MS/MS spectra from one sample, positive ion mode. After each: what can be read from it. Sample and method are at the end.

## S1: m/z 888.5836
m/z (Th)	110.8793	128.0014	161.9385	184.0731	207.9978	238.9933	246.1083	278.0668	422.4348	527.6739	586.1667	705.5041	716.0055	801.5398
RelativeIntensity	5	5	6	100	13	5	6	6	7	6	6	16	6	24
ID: Unknown. Elutes at 1994 s.

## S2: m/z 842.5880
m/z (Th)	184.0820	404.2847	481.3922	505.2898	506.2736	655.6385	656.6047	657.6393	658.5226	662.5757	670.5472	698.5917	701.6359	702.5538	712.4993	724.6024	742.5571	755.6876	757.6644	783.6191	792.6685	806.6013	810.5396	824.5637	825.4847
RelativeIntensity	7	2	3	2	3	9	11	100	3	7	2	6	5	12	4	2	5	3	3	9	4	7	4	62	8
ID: No confident match or formula. Elutes at 1972 s.

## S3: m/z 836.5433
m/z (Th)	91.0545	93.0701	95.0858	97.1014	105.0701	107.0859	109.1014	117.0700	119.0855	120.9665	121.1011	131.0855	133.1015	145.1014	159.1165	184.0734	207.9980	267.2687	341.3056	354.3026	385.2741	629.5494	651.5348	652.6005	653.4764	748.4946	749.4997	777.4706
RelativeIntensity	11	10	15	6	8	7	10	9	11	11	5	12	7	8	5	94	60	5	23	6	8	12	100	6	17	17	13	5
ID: Lipid: PS 40:6 (C46H78NO10P, [M+H]+). Elutes at 1957 s.
Assigned peaks: 91.0545 C7H7+ | 93.0701 C7H9+ | 95.0858 C7H11+ | 97.1014 C7H13+ | 105.0701 C8H9+ | 107.0859 C8H11+ | 109.1014 C8H13+ | 117.0700 C9H9+ | 119.0855 C9H11+ | 121.1011 C9H13+ | 131.0855 C10H11+ | 133.1015 C10H13+ | 145.1014 C11H13+ | 159.1165 C12H15+ | 267.2687 C18H35O+ | 341.3056 C21H41O3+ | 354.3026 C21H40NO3+ | 385.2741 C25H37O3+ | 629.5494 C41H73O4+ | 652.6005 C44H78NO2+ (loss of C2HO8P) | 748.4946 C42H71NO8P+ (loss of C4H8O2) | 777.4706 C43H70O10P+ (loss of C3H9N)

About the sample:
Species: Mus musculus
Mass spectrometer: LTQ Orbitrap Velos Pro
Study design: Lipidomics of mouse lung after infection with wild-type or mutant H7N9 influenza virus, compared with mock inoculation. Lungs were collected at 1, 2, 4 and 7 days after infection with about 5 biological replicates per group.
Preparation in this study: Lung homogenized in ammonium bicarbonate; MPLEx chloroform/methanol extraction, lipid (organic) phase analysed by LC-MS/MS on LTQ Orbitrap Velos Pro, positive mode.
Run details: method: lipidomics LC-MS/MS positive mode, LTQ Orbitrap Velos Pro; time: 1 days; material: lung
Study: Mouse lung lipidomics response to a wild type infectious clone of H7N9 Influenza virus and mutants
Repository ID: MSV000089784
